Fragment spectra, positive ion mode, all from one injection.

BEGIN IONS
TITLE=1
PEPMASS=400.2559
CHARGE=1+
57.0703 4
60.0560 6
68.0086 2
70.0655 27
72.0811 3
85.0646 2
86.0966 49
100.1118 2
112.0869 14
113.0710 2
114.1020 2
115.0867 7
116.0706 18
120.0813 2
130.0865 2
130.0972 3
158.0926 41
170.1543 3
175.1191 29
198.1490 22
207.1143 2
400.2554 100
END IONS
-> Ion C18H34N5O5+, likely [M+H]+ of C18H33N5O5; structure open. Class: Carboxylic acids and derivatives. (p = 0.97). Observed at 3.6 min.
Fragment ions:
57.0703: C4H9+
70.0655: C4H8N+
72.0811: C4H10N+
85.0646: C5H9O+
86.0966: C5H12N+
112.0869: C5H10N3+
114.1020: C5H12N3+
115.0867: C5H11N2O+
116.0706: C5H10NO2+
120.0813: C8H10N+
130.0972: C5H12N3O+
158.0926: C6H12N3O2+
170.1543: C10H20NO+
175.1191: C6H15N4O2+
198.1490: C11H20NO2+
400.2554: precursor

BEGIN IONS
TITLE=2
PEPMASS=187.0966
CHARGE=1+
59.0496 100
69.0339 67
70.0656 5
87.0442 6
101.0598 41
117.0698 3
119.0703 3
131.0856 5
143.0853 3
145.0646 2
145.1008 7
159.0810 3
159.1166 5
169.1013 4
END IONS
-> Ion formula C9H15O4+; adduct and structure open. (p = 0.99). Observed at 3.7 min.
Fragment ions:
59.0496: C3H7O+
69.0339: C4H5O+
87.0442: C4H7O2+
101.0598: C5H9O2+

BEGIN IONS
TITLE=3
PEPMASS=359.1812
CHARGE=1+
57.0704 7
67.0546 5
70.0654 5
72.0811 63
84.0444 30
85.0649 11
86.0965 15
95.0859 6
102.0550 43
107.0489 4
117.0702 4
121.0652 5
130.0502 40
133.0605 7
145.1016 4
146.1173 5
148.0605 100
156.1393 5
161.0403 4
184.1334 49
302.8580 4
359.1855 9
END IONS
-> Ion C16H27N2O7+, likely [M+H]+ of C16H26N2O7; structure open. Class: Carboxylic acids and derivatives. (p = 0.98). Observed at 3.8 min.
Fragment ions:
57.0704: C4H9+
67.0546: C5H7+
70.0654: C4H8N+
72.0811: C4H10N+
84.0444: C4H6NO+
85.0649: C5H9O+
86.0965: C5H12N+
95.0859: C7H11+
102.0550: C4H8NO2+
107.0489: C7H7O+
117.0702: C9H9+
121.0652: C8H9O+
130.0502: C5H8NO3+
133.0605: C4H9N2O3+
146.1173: C7H16NO2+
148.0605: C5H10NO4+
156.1393: C9H18NO+
184.1334: C10H18NO2+
359.1855: precursor

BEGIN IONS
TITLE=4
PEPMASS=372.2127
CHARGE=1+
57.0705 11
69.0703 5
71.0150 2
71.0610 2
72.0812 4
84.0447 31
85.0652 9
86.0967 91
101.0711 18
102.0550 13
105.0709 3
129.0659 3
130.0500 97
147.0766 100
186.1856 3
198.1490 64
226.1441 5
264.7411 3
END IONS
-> Ion C17H30N3O6+, likely [M+H]+ of C17H29N3O6; structure open. Class: Carboxylic acids and derivatives. (p = 0.99). Observed at 3.9 min.
Fragment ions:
57.0705: C4H9+
69.0703: C5H9+
84.0447: C4H6NO+
85.0652: C5H9O+
86.0967: C5H12N+
101.0711: C4H9N2O+
102.0550: C4H8NO2+
130.0500: C5H8NO3+
147.0766: C5H11N2O3+
198.1490: C11H20NO2+
226.1441: C12H20NO3+

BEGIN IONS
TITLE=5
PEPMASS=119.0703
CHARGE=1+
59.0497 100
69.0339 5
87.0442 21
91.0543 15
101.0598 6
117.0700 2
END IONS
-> Ion formula C5H11O3+; adduct and structure open. (p = 1.00). Observed at 3.7 min.
Fragment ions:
59.0497: C3H7O+
69.0339: C4H5O+
87.0442: C4H7O2+
101.0598: C5H9O2+

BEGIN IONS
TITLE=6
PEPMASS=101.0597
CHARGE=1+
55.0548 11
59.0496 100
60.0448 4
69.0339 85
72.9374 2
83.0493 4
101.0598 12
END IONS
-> Ion formula C5H9O2+; adduct and structure open. (p = 0.99). Observed at 3.8 min.
Fragment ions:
55.0548: C4H7+
59.0496: C3H7O+
69.0339: C4H5O+
101.0598: precursor

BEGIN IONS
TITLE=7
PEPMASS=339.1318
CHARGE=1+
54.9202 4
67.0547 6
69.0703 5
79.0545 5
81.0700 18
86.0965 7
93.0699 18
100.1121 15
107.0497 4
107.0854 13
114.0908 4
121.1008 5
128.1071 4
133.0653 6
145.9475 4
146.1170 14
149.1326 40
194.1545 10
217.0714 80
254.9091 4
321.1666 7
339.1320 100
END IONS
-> Ion formula C17H20N2NaO4+; adduct and structure open. This ion alone may not settle the call. (p = 0.96). Observed at 3.6 min.
Fragment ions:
67.0547: C5H7+
69.0703: C5H9+
79.0545: C6H7+
81.0700: C6H9+
86.0965: C5H12N+
93.0699: C7H9+
100.1121: C6H14N+
107.0497: C7H7O+
107.0854: C8H11+
114.0908: C6H12NO+
121.1008: C9H13+
128.1071: C7H14NO+
133.0653: C9H9O+
146.1170: C7H16NO2+
149.1326: C11H17+
217.0714: C10H12NNaO3+•
339.1320: precursor

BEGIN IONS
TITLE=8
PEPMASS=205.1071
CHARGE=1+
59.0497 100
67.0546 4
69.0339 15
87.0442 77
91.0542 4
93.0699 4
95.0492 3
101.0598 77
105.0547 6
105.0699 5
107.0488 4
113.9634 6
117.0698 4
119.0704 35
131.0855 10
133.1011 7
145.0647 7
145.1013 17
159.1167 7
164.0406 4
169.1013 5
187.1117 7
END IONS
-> Ion C9H17O5+, likely [M+H]+ of C9H16O5; structure open. (p = 0.95). Observed at 3.8 min.
Ranked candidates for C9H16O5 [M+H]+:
[(2R)-4-methoxy-4-oxobutan-2-yl] (3R)-3-hydroxybutanoate, COC(=O)CC(C)OC(=O)CC(C)O (in silico) 0.11
not listed 0.89
Fragment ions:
59.0497: C3H7O+
67.0546: C5H7+
69.0339: C4H5O+
87.0442: C4H7O2+
101.0598: C5H9O2+
105.0547: C4H9O3+
105.0699: C8H9+
119.0704: C5H11O3+

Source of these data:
Source given for the study: environmental samples
Acquired on: Q Exactive
Preparation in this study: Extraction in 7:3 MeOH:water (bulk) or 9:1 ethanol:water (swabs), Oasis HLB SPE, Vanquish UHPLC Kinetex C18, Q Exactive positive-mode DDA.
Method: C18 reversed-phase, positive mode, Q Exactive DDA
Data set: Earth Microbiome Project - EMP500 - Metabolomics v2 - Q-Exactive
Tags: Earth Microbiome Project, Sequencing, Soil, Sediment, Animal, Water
